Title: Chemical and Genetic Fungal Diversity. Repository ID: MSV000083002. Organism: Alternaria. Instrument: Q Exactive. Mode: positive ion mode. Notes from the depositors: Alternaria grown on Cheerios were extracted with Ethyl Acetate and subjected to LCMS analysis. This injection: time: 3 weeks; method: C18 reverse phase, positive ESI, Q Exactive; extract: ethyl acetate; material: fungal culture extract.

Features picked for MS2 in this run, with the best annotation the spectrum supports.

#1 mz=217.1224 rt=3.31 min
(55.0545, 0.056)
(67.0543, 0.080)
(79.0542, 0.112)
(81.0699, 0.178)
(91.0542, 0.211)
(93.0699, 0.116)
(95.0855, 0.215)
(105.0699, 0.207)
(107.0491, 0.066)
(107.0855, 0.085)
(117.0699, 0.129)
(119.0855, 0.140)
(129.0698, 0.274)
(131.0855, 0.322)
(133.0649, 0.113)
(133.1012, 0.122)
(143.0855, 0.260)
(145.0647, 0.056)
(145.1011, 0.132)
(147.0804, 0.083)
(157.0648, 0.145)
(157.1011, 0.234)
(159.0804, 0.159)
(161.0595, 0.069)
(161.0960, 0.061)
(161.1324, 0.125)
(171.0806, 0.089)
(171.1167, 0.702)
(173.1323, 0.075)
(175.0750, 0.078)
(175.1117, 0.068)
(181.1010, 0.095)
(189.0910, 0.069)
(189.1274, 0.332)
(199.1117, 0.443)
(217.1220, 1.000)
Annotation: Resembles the [M+H-H2O]+ spectrum of parthenolide (C=C1C(=O)OC2C1CCC(C)=CCCC1(C)OC21, m/z 231.1380); the precursor differs by -CH2. Ion formula C14H17O2+. Treat the relationship as a lead only.
Peak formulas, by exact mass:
  67.0543 C5H7+ (loss of C9H10O2)
  79.0542 C6H7+ (loss of C8H10O2)
  81.0699 C6H9+ (loss of C8H8O2)
  91.0542 C7H7+ (loss of C7H10O2)
  93.0699 C7H9+ (loss of C7H8O2)
  95.0855 C7H11+ (loss of C7H6O2)
  105.0699 C8H9+ (loss of C6H8O2)
  107.0855 C8H11+ (loss of C6H6O2)
  117.0699 C9H9+ (loss of C5H8O2)
  119.0855 C9H11+ (loss of C5H6O2)
  129.0698 C10H9+ (loss of C4H8O2)
  131.0855 C10H11+ (loss of C4H6O2)
  133.0649 C9H9O+ (loss of C5H8O)
  143.0855 C11H11+ (loss of C3H6O2)
  145.0647 C10H9O+ (loss of C4H8O)
  145.1011 C11H13+ (loss of C3H4O2)
  147.0804 C10H11O+ (loss of C4H6O)
  157.0648 C11H9O+ (loss of C3H8O)
  157.1011 C12H13+ (loss of C2H4O2)
  159.0804 C11H11O+ (loss of C3H6O)
  161.0595 C10H9O2+ (loss of C4H8)
  161.0960 C11H13O+ (loss of C3H4O)
  171.0806 C12H11O+ (loss of C2H6O)
  171.1167 C13H15+ (loss of CH2O2)
  173.1323 C13H17+ (loss of CO2)
  175.0750 C11H11O2+ (loss of C3H6)
  175.1117 C12H15O+ (loss of C2H2O)
  181.1010 C14H13+ (loss of 2 H2O)
  189.0910 C12H13O2+ (loss of C2H4)
  189.1274 C13H17O+ (loss of CO)
  199.1117 C14H15O+ (loss of H2O)
  217.1220 C14H17O2+ precursor

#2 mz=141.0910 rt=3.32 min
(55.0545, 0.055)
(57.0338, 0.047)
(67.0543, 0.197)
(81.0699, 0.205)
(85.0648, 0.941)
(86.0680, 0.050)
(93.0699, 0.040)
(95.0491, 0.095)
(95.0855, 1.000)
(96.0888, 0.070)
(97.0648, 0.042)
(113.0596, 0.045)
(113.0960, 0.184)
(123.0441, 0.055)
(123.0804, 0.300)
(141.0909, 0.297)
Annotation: Ion C8H13O2+, likely [M+H]+ of C8H12O2; structure open. Estimated probability 0.75.
Peak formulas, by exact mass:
  55.0545 C4H7+ (loss of C4H6O2)
  57.0338 C3H5O+ (loss of C5H8O)
  67.0543 C5H7+ (loss of C3H6O2)
  81.0699 C6H9+ (loss of C2H4O2)
  85.0648 C5H9O+ (loss of C3H4O)
  93.0699 C7H9+ (loss of CH4O2)
  95.0491 C6H7O+ (loss of C2H6O)
  95.0855 C7H11+ (loss of CH2O2)
  97.0648 C6H9O+ (loss of C2H4O)
  113.0596 C6H9O2+ (loss of C2H4)
  113.0960 C7H13O+ (loss of CO)
  123.0804 C8H11O+ (loss of H2O)
  141.0909 C8H13O2+ precursor

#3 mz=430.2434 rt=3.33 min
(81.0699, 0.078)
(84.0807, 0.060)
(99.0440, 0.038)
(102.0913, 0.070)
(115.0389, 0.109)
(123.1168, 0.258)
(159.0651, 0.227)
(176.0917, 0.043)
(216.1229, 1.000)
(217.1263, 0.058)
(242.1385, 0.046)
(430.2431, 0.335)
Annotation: Ion formula C21H36NO8+; adduct and structure open. Class: Carboxylic acids and derivatives. Estimated probability 0.99.
Peak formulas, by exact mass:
  81.0699 C6H9+
  84.0807 C5H10N+
  102.0913 C5H12NO+
  115.0389 C5H7O3+
  123.1168 C9H15+
  159.0651 C7H11O4+
  176.0917 C7H14NO4+
  216.1229 C10H18NO4+
  242.1385 C12H20NO4+ (loss of C9H16O4)
  430.2431 C21H36NO8+ precursor

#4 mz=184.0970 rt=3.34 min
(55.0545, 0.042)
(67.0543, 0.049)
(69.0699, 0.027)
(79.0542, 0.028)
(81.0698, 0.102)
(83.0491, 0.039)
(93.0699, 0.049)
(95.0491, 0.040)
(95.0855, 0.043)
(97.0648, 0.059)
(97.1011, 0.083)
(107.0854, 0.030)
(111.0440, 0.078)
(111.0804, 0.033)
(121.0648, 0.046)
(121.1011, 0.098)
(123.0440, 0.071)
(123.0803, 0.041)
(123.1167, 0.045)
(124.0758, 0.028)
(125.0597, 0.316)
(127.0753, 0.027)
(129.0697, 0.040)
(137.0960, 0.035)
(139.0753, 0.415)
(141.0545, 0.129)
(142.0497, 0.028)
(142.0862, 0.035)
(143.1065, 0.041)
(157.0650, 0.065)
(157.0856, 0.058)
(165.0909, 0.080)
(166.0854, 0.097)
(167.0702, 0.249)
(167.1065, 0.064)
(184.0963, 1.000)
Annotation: Ion C9H14NO3+, likely [M+H]+ of C9H13NO3; structure open. Estimated probability 0.91.
Candidates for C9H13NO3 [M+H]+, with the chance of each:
  19% 3-Aipta, CC(=O)C1=C(O)C(C(C)C)NC1=O
  81% none of these
Peak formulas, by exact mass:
  55.0545 C4H7+ (loss of C5H7NO3)
  67.0543 C5H7+ (loss of C4H7NO3)
  69.0699 C5H9+ (loss of C4H5NO3)
  79.0542 C6H7+ (loss of C3H7NO3)
  81.0698 C6H9+ (loss of C3H5NO3)
  83.0491 C5H7O+ (loss of C4H7NO2)
  93.0699 C7H9+ (loss of C2H5NO3)
  95.0491 C6H7O+ (loss of C3H7NO2)
  95.0855 C7H11+ (loss of C2H3NO3)
  97.0648 C6H9O+ (loss of C3H5NO2)
  97.1011 C7H13+ (loss of C2HNO3)
  107.0854 C8H11+ (loss of CH3NO3)
  111.0440 C6H7O2+ (loss of C3H7NO)
  111.0804 C7H11O+ (loss of C2H3NO2)
  121.0648 C8H9O+ (loss of CH5NO2)
  123.0440 C7H7O2+ (loss of C2H7NO)
  123.0803 C8H11O+ (loss of CH3NO2)
  124.0758 C7H10NO+ (loss of C2H4O2)
  125.0597 C7H9O2+ (loss of C2H5NO)
  127.0753 C7H11O2+ (loss of C2H3NO)
  139.0753 C8H11O2+ (loss of CH3NO)
  141.0545 C7H9O3+ (loss of C2H5N)
  142.0497 C6H8NO3+ (loss of C3H6)
  142.0862 C7H12NO2+ (loss of C2H2O)
  157.0856 C8H13O3+ (loss of HCN)
  166.0854 C9H12NO2+ (loss of H2O)
  167.0702 C9H11O3+ (loss of NH3)
  184.0963 C9H14NO3+ precursor

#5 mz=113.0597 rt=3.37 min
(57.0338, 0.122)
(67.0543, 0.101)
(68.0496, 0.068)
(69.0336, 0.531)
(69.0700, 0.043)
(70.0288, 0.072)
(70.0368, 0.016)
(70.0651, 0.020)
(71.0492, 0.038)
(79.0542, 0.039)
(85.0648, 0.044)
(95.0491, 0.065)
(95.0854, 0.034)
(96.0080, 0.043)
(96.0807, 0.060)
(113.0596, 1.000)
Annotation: Ion formula C6H9O2+; adduct and structure open. Estimated probability 1.00.
Candidates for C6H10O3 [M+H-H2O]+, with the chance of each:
  14% (Hydroxyethyl)methacrylate, C=C(C)C(=O)OCCO
  86% none of these
Peak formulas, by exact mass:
  57.0338 C3H5O+ (loss of C3H4O)
  67.0543 C5H7+ (loss of CH2O2)
  69.0336 C4H5O+ (loss of C2H4O)
  69.0700 C5H9+ (loss of CO2)
  71.0492 C4H7O+ (loss of C2H2O)
  85.0648 C5H9O+ (loss of CO)
  95.0491 C6H7O+ (loss of H2O)
  113.0596 C6H9O2+ precursor

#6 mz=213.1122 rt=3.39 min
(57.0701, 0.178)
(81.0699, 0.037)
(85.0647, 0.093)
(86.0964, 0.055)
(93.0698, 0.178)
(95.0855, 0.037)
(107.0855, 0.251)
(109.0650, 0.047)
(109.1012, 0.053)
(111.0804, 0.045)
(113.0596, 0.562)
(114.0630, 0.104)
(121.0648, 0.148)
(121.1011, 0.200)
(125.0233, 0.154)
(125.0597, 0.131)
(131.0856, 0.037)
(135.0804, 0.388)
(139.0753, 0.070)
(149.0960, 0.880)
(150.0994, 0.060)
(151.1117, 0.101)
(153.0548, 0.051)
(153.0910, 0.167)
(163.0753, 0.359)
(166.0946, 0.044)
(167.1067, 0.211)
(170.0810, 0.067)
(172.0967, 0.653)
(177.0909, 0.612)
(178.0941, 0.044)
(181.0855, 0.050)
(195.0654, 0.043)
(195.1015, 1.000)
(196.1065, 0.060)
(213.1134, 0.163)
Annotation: Ion C11H17O4+, likely [M+H]+ of C11H16O4; structure open. Estimated probability 0.93.
Peak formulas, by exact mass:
  57.0701 C4H9+ (loss of C7H8O4)
  85.0647 C5H9O+ (loss of C6H8O3)
  93.0698 C7H9+ (loss of C4H8O4)
  107.0855 C8H11+ (loss of C3H6O4)
  109.0650 C7H9O+ (loss of C4H8O3)
  109.1012 C8H13+ (loss of C3H4O4)
  111.0804 C7H11O+ (loss of C4H6O3)
  113.0596 C6H9O2+ (loss of C5H8O2)
  121.0648 C8H9O+ (loss of C3H8O3)
  125.0233 C6H5O3+ (loss of C5H12O)
  125.0597 C7H9O2+ (loss of C4H8O2)
  135.0804 C9H11O+ (loss of C2H6O3)
  139.0753 C8H11O2+ (loss of C3H6O2)
  149.0960 C10H13O+ (loss of CH2O2 + H2O)
  151.1117 C10H15O+ (loss of CH2O3)
  153.0548 C8H9O3+ (loss of C3H8O)
  153.0910 C9H13O2+ (loss of C2H4O2)
  163.0753 C10H11O2+ (loss of CH6O2)
  167.1067 C10H15O2+ (loss of CH2O2)
  177.0909 C11H13O2+ (loss of 2 H2O)
  181.0855 C10H13O3+ (loss of CH4O)
  195.1015 C11H15O3+ (loss of H2O)
  213.1134 C11H17O4+ precursor

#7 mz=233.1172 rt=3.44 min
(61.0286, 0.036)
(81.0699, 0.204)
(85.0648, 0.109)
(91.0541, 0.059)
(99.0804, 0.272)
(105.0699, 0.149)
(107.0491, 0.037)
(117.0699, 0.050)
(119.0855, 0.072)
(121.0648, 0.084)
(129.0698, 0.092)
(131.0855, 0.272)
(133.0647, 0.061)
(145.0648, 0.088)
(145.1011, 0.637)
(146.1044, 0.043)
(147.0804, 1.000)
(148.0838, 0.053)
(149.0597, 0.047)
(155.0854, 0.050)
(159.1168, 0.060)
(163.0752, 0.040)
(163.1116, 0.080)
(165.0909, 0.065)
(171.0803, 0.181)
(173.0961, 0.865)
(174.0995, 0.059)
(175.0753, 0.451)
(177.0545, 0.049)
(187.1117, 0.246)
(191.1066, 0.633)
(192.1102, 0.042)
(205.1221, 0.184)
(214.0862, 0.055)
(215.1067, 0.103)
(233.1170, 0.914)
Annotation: Ion formula C14H17O3+; adduct and structure open. Estimated probability 1.00.
Peak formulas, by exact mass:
  81.0699 C6H9+ (loss of C8H8O3)
  85.0648 C5H9O+ (loss of C9H8O2)
  91.0541 C7H7+ (loss of C7H10O3)
  99.0804 C6H11O+ (loss of C8H6O2)
  105.0699 C8H9+ (loss of C6H8O3)
  117.0699 C9H9+ (loss of C5H8O3)
  119.0855 C9H11+ (loss of C5H6O3)
  121.0648 C8H9O+ (loss of C6H8O2)
  129.0698 C10H9+ (loss of C4H8O3)
  131.0855 C10H11+ (loss of C4H6O3)
  133.0647 C9H9O+ (loss of C5H8O2)
  145.0648 C10H9O+ (loss of C4H8O2)
  145.1011 C11H13+ (loss of C3H4O3)
  147.0804 C10H11O+ (loss of C4H6O2)
  149.0597 C9H9O2+ (loss of C5H8O)
  155.0854 C12H11+ (loss of C2H6O3)
  159.1168 C12H15+ (loss of C2H2O3)
  163.0752 C10H11O2+ (loss of C4H6O)
  163.1116 C11H15O+ (loss of C3H2O2)
  165.0909 C10H13O2+ (loss of C4H4O)
  171.0803 C12H11O+ (loss of C2H6O2)
  173.0961 C12H13O+ (loss of C2H4O2)
  175.0753 C11H11O2+ (loss of C3H6O)
  177.0545 C10H9O3+ (loss of C4H8)
  187.1117 C13H15O+ (loss of CH2O2)
  191.1066 C12H15O2+ (loss of C2H2O)
  205.1221 C13H17O2+ (loss of CO)
  215.1067 C14H15O2+ (loss of H2O)
  233.1170 C14H17O3+ precursor

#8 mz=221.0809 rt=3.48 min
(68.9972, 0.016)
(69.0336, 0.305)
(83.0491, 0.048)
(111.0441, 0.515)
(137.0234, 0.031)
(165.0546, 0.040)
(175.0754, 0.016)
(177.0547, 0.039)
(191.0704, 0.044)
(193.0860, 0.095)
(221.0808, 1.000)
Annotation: Ion formula C12H13O4+; adduct and structure open. Estimated probability 0.99.
Peak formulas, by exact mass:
  69.0336 C4H5O+ (loss of C8H8O3)
  83.0491 C5H7O+ (loss of C7H6O3)
  111.0441 C6H7O2+ (loss of C6H6O2)
  137.0234 C7H5O3+ (loss of C5H8O)
  165.0546 C9H9O3+ (loss of C3H4O)
  177.0547 C10H9O3+ (loss of C2H4O)
  191.0704 C11H11O3+ (loss of CH2O)
  193.0860 C11H13O3+ (loss of CO)
  221.0808 C12H13O4+ precursor

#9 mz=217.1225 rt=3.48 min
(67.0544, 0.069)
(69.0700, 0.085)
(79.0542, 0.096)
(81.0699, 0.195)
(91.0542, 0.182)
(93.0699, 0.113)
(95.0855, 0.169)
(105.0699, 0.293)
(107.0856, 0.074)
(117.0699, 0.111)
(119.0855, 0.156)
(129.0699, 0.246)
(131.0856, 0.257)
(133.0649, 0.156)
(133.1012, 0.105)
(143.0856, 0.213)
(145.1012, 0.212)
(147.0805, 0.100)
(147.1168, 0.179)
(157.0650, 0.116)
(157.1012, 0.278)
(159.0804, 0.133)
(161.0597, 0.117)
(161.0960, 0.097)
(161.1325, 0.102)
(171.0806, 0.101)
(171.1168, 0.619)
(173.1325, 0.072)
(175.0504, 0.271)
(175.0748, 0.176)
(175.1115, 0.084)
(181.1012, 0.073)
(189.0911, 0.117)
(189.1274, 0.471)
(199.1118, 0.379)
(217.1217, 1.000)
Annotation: Ion formula C14H17O2+; adduct and structure open. Estimated probability 1.00.
Peak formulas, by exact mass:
  67.0544 C5H7+ (loss of C9H10O2)
  69.0700 C5H9+ (loss of C9H8O2)
  79.0542 C6H7+ (loss of C8H10O2)
  81.0699 C6H9+ (loss of C8H8O2)
  91.0542 C7H7+ (loss of C7H10O2)
  93.0699 C7H9+ (loss of C7H8O2)
  95.0855 C7H11+ (loss of C7H6O2)
  105.0699 C8H9+ (loss of C6H8O2)
  107.0856 C8H11+ (loss of C6H6O2)
  117.0699 C9H9+ (loss of C5H8O2)
  119.0855 C9H11+ (loss of C5H6O2)
  129.0699 C10H9+ (loss of C4H8O2)
  131.0856 C10H11+ (loss of C4H6O2)
  133.0649 C9H9O+ (loss of C5H8O)
  143.0856 C11H11+ (loss of C3H6O2)
  145.1012 C11H13+ (loss of C3H4O2)
  147.0805 C10H11O+ (loss of C4H6O)
  157.0650 C11H9O+ (loss of C3H8O)
  157.1012 C12H13+ (loss of C2H4O2)
  159.0804 C11H11O+ (loss of C3H6O)
  161.0597 C10H9O2+ (loss of C4H8)
  161.0960 C11H13O+ (loss of C3H4O)
  161.1325 C12H17+ (loss of C2O2)
  171.0806 C12H11O+ (loss of C2H6O)
  171.1168 C13H15+ (loss of CH2O2)
  173.1325 C13H17+ (loss of CO2)
  175.0748 C11H11O2+ (loss of C3H6)
  175.1115 C12H15O+ (loss of C2H2O)
  181.1012 C14H13+ (loss of 2 H2O)
  189.0911 C12H13O2+ (loss of C2H4)
  189.1274 C13H17O+ (loss of CO)
  199.1118 C14H15O+ (loss of H2O)
  217.1217 C14H17O2+ precursor

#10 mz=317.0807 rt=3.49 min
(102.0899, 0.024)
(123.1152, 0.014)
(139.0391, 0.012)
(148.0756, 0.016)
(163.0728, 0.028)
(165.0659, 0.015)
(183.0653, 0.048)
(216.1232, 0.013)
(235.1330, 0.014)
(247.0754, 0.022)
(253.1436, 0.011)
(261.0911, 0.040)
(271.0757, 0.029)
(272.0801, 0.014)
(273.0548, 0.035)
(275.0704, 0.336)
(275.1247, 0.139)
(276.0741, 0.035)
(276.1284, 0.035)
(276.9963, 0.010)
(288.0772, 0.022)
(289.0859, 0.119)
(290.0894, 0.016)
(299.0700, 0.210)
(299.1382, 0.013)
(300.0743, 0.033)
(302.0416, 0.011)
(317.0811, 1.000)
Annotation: Ion C20H13O4+, likely [M+H]+ of C20H12O4; structure open. Estimated probability 0.93.
Peak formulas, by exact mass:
  247.0754 C17H11O2+ (loss of C3H2O2)
  261.0911 C18H13O2+ (loss of C2O2)
  271.0757 C19H11O2+ (loss of CH2O2)
  275.0704 C18H11O3+ (loss of C2H2O)
  289.0859 C19H13O3+ (loss of CO)
  299.0700 C20H11O3+ (loss of H2O)
  317.0811 C20H13O4+ precursor

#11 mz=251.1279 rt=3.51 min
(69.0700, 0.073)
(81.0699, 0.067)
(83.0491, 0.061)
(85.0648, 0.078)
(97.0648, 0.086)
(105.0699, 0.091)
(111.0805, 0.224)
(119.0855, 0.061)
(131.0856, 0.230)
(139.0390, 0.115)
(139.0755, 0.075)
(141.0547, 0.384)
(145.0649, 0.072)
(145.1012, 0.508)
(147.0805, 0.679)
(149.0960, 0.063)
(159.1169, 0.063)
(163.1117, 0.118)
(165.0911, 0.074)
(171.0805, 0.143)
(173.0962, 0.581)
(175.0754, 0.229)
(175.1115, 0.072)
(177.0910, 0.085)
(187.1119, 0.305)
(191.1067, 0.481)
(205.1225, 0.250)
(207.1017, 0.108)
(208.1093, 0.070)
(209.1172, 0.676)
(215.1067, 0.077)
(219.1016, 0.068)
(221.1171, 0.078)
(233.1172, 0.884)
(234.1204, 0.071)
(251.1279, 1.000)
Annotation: Ion formula C14H19O4+; adduct and structure open. Estimated probability 1.00.
Peak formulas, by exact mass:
  69.0700 C5H9+ (loss of C9H10O4)
  81.0699 C6H9+ (loss of C8H10O4)
  83.0491 C5H7O+ (loss of C9H12O3)
  85.0648 C5H9O+ (loss of C9H10O3)
  97.0648 C6H9O+ (loss of C8H10O3)
  105.0699 C8H9+ (loss of C6H10O4)
  111.0805 C7H11O+ (loss of C7H8O3)
  119.0855 C9H11+ (loss of C5H8O4)
  131.0856 C10H11+ (loss of C4H8O4)
  139.0390 C7H7O3+ (loss of C7H12O)
  139.0755 C8H11O2+ (loss of C6H8O2)
  141.0547 C7H9O3+ (loss of C7H10O)
  145.0649 C10H9O+ (loss of C4H10O3)
  145.1012 C11H13+ (loss of C3H6O4)
  147.0805 C10H11O+ (loss of C4H8O3)
  149.0960 C10H13O+ (loss of C4H6O3)
  159.1169 C12H15+ (loss of C2H4O4)
  163.1117 C11H15O+ (loss of C3H4O3)
  165.0911 C10H13O2+ (loss of C4H6O2)
  171.0805 C12H11O+ (loss of C2H8O3)
  173.0962 C12H13O+ (loss of C2H6O3)
  175.0754 C11H11O2+ (loss of C3H8O2)
  175.1115 C12H15O+ (loss of C2H4O3)
  177.0910 C11H13O2+ (loss of C3H6O2)
  187.1119 C13H15O+ (loss of CH2O2 + H2O)
  191.1067 C12H15O2+ (loss of C2H4O2)
  205.1225 C13H17O2+ (loss of CH2O2)
  207.1017 C12H15O3+ (loss of C2H4O)
  209.1172 C12H17O3+ (loss of C2H2O)
  215.1067 C14H15O2+ (loss of 2 H2O)
  219.1016 C13H15O3+ (loss of CH4O)
  221.1171 C13H17O3+ (loss of CH2O)
  233.1172 C14H17O3+ (loss of H2O)
  251.1279 C14H19O4+ precursor

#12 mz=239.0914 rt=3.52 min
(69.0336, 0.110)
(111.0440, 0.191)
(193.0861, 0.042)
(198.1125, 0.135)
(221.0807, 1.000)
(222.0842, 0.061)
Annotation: Ion formula C12H15O5+; adduct and structure open. Estimated probability 1.00.
Peak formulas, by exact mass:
  69.0336 C4H5O+ (loss of C8H10O4)
  111.0440 C6H7O2+ (loss of C6H8O3)
  193.0861 C11H13O3+ (loss of CH2O2)
  221.0807 C12H13O4+ (loss of H2O)

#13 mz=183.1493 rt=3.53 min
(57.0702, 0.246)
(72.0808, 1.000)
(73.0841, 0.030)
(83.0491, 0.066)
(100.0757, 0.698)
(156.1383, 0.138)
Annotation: Ion formula C10H19N2O+; adduct and structure open. Estimated probability 1.00.
Peak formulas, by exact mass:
  57.0702 C4H9+ (loss of C6H10N2O)
  72.0808 C4H10N+ (loss of C6H9NO)
  83.0491 C5H7O+ (loss of C5H12N2)
  100.0757 C5H10NO+ (loss of C5H9N)
  156.1383 C9H18NO+ (loss of HCN)

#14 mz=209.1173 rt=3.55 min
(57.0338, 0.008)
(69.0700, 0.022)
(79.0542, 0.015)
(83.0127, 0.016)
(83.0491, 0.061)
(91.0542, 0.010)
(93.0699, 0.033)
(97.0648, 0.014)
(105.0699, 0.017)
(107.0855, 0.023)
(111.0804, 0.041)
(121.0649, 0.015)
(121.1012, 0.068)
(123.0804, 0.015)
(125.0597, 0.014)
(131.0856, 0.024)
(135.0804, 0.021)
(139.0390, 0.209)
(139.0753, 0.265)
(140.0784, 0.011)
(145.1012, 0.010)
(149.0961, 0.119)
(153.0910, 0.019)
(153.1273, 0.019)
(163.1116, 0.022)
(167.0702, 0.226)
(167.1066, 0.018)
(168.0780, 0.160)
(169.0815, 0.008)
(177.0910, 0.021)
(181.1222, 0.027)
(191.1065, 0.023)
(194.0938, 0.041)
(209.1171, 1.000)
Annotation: Ion formula C12H17O3+; adduct and structure open. Class: Pyrans. Possibly formed in the source. Estimated probability 1.00.
Peak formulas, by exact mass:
  69.0700 C5H9+ (loss of C7H8O3)
  79.0542 C6H7+ (loss of C6H10O3)
  83.0127 C4H3O2+ (loss of C8H14O)
  83.0491 C5H7O+ (loss of C7H10O2)
  93.0699 C7H9+ (loss of C5H8O3)
  97.0648 C6H9O+ (loss of C6H8O2)
  105.0699 C8H9+ (loss of C4H8O3)
  107.0855 C8H11+ (loss of C4H6O3)
  111.0804 C7H11O+ (loss of C5H6O2)
  121.0649 C8H9O+ (loss of C4H8O2)
  123.0804 C8H11O+ (loss of C4H6O2)
  125.0597 C7H9O2+ (loss of C5H8O)
  131.0856 C10H11+ (loss of C2H6O3)
  135.0804 C9H11O+ (loss of C3H6O2)
  139.0390 C7H7O3+ (loss of C5H10)
  139.0753 C8H11O2+ (loss of C4H6O)
  149.0961 C10H13O+ (loss of C2H4O2)
  153.0910 C9H13O2+ (loss of C3H4O)
  153.1273 C10H17O+ (loss of C2O2)
  163.1116 C11H15O+ (loss of CH2O2)
  167.0702 C9H11O3+ (loss of C3H6)
  167.1066 C10H15O2+ (loss of C2H2O)
  168.0780 C9H12O3+•
  177.0910 C11H13O2+ (loss of CH4O)
  181.1222 C11H17O2+ (loss of CO)
  191.1065 C12H15O2+ (loss of H2O)
  194.0938 C11H14O3+•
  209.1171 C12H17O3+ precursor

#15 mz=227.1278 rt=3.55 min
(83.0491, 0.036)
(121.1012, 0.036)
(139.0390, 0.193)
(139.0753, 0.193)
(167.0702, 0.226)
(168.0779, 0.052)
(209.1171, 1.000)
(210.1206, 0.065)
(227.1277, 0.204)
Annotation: Ion formula C12H19O4+; adduct and structure open. Class: Pyrans. Estimated probability 1.00.
Peak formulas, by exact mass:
  139.0390 C7H7O3+ (loss of C5H12O)
  139.0753 C8H11O2+ (loss of C4H8O2)
  167.0702 C9H11O3+ (loss of C3H8O)
  209.1171 C12H17O3+ (loss of H2O)
  227.1277 C12H19O4+ precursor

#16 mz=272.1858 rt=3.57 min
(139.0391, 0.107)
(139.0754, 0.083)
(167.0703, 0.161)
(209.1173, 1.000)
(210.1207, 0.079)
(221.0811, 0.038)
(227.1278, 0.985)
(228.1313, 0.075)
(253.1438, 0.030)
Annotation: Ion C14H26NO4+, likely [M+NH4]+ of C14H22O4; structure open. Estimated probability 0.95.
Peak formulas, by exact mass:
  139.0391 C7H7O3+ (loss of C7H19NO)
  139.0754 C8H11O2+ (loss of C6H15NO2)
  209.1173 C12H17O3+ (loss of C2H9NO)
  227.1278 C12H19O4+ (loss of C2H7N)

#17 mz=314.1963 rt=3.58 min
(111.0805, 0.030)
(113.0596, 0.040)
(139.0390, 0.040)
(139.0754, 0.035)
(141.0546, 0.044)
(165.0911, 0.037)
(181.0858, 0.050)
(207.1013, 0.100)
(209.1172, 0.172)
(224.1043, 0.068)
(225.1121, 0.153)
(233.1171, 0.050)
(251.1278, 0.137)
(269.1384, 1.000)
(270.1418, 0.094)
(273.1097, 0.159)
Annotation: Ion formula C16H28NO5+; adduct and structure open. Estimated probability 0.96.
Peak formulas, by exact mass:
  141.0546 C7H9O3+ (loss of C9H19NO2)
  181.0858 C10H13O3+ (loss of C6H15NO2)
  209.1172 C12H17O3+ (loss of C4H11NO2)
  225.1121 C12H17O4+ (loss of C4H11NO)
  233.1171 C14H17O3+ (loss of C2H11NO2)
  251.1278 C14H19O4+ (loss of C2H9NO)
  269.1384 C14H21O5+ (loss of C2H7N)

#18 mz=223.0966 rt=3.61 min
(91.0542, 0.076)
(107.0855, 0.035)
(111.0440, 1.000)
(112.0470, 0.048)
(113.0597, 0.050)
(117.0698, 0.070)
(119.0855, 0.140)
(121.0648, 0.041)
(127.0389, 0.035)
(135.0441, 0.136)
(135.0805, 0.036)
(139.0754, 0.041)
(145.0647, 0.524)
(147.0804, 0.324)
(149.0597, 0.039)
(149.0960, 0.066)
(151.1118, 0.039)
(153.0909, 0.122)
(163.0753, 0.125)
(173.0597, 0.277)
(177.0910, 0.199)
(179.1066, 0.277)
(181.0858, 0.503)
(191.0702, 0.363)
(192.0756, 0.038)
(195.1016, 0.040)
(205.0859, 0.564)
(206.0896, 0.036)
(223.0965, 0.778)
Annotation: Ion formula C12H15O4+; adduct and structure open. Estimated probability 1.00.
Peak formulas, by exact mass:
  91.0542 C7H7+ (loss of C5H8O4)
  111.0440 C6H7O2+ (loss of C6H8O2)
  113.0597 C6H9O2+ (loss of C6H6O2)
  117.0698 C9H9+ (loss of C3H6O4)
  119.0855 C9H11+ (loss of C3H4O4)
  121.0648 C8H9O+ (loss of C4H6O3)
  135.0441 C8H7O2+ (loss of C4H8O2)
  139.0754 C8H11O2+ (loss of C4H4O2)
  145.0647 C10H9O+ (loss of C2H6O3)
  147.0804 C10H11O+ (loss of C2H4O3)
  149.0960 C10H13O+ (loss of C2H2O3)
  153.0909 C9H13O2+ (loss of C3H2O2)
  163.0753 C10H11O2+ (loss of C2H4O2)
  173.0597 C11H9O2+ (loss of CH6O2)
  177.0910 C11H13O2+ (loss of CH2O2)
  179.1066 C11H15O2+ (loss of CO2)
  181.0858 C10H13O3+ (loss of C2H2O)
  191.0702 C11H11O3+ (loss of CH4O)
  195.1016 C11H15O3+ (loss of CO)
  205.0859 C12H13O3+ (loss of H2O)
  223.0965 C12H15O4+ precursor
